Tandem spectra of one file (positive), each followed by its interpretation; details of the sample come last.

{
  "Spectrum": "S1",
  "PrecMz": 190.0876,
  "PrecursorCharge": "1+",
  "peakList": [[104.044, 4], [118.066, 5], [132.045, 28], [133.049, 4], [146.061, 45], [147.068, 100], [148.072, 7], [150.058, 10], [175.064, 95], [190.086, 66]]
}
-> Likely formula C11H11NO2 ([M+H]+, ion C11H12NO2+). RT = 117 s.
Annotated peaks: 118.066: C8H8N+ loss of C3H4O2; 132.045: C8H6NO+ loss of C3H6O; 146.061: C9H8NO+ loss of C2H4O; 190.086: precursor

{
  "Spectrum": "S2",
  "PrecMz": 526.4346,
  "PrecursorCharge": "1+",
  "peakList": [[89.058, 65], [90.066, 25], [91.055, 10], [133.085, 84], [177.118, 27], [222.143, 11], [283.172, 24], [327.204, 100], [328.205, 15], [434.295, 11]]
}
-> Likely formula C27H56O8 ([M+NH4]+, ion C27H60NO8+). Class: Organooxygen compounds. RT = 263 s.
Annotated peaks: 91.055: C7H7+; 327.204: C14H31O8+
Ranked candidates for C27H56O8 [M+NH4]+: CCCCCCCCCCCCCOCCOCCOCCOCCOCCOCCOCCO: 19%; CCCCCCCCCCCC(C)OCCOCCOCCOCCOCCOCCOCCO (in silico): 10%; none of these: 71%

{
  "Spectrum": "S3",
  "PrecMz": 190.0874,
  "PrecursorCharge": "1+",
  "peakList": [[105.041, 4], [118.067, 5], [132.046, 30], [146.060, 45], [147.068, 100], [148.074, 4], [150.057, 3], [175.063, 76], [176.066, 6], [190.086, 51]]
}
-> Likely formula C11H11NO2 ([M+H]+, ion C11H12NO2+). RT = 112 s.
Annotated peaks: 118.067: C8H8N+ loss of C3H4O2; 132.046: C8H6NO+ loss of C3H6O; 146.060: C9H8NO+ loss of C2H4O; 190.086: precursor

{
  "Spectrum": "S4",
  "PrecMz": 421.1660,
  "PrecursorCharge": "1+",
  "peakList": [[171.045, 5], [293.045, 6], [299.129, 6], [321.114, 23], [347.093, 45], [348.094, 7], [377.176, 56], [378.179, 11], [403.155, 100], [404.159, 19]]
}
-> Likely formula C25H24O6 ([M+H]+, ion C25H25O6+). RT = 229 s.
Annotated peaks: 171.045: C11H7O2+; 293.045: C17H9O5+; 299.129: C18H19O4+; 321.114: C20H17O4+; 347.093: C21H15O5+ loss of C4H10O; 377.176: C24H25O4+ loss of CO2; 403.155: C25H23O5+ loss of H2O
Ranked candidates for C25H24O6 [M+H]+: Calophyllic acid, CC1Oc2c3c(c(C(=CC(=O)O)c4ccccc4)c(O)c2C(=O)C1C)OC(C)(C)C=C3: 30%; CC1Oc2c(c(O)c3c(c2C(=CC(=O)O)c2ccccc2)OC(C)(C)C=C3)C(=O)C1C (in silico): 6%; CC(CO)CC(=O)c1c(O)c2c(c3c(-c4ccccc4)cc(=O)oc13)OC(C)(C)C=C2: 3%; none of these: 61%

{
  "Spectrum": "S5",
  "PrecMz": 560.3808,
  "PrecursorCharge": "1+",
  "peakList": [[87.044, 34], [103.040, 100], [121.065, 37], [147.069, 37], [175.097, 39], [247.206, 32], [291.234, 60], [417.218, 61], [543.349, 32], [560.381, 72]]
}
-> Composition C29H54NO9+; not identified further. RT = 247 s.
Annotated peaks: 87.044: C4H7O2+; 103.040: C4H7O3+; 121.065: C8H9O+; 175.097: C8H15O4+; 247.206: C17H27O+; 291.234: C19H31O2+; 543.349: C29H51O9+ loss of NH3; 560.381: precursor

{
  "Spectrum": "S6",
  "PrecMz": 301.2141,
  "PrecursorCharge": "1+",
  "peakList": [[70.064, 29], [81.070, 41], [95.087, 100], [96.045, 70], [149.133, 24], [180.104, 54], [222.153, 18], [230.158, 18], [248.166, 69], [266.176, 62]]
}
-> Composition C15H29N2O4+; not identified further. Class: Organooxygen compounds. RT = 127 s.
Annotated peaks: 70.064: C4H8N+; 81.070: C6H9+; 95.087: C7H11+; 96.045: C5H6NO+; 149.133: C11H17+; 248.166: C15H22NO2+ loss of 2 H2O + NH3; 266.176: C15H24NO3+ loss of H2O + NH3
Ranked candidates for C15H25NO4 [M+NH4]+: CC(C(=O)CCCCC(O)C(C)O)C(=O)N1C=CCC1: 30%; none of these: 70%

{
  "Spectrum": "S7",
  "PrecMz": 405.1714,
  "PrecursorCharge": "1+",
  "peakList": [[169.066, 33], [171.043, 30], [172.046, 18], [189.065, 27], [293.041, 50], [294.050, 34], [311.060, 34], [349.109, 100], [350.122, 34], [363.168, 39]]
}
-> Likely formula C25H24O5 ([M+H]+, ion C25H25O5+). Class: Benzopyrans. RT = 239 s.
Annotated peaks: 169.066: C12H9O+; 171.043: C11H7O2+; 293.041: C17H9O5+; 349.109: C21H17O5+ loss of C4H8

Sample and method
Instrument: Maxis II HD Bruker q-TOF
Preparation in this study: Pooled pure compounds per plate column, analysed by LC-ESI-MS/MS on a Maxis II HD Bruker q-TOF in positive mode with one LC method.
Run type: standard
Dataset: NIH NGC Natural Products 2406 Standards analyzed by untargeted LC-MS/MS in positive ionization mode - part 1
Keywords: Natural Products, NIH, Standards, Spectral libraries, Pure compounds
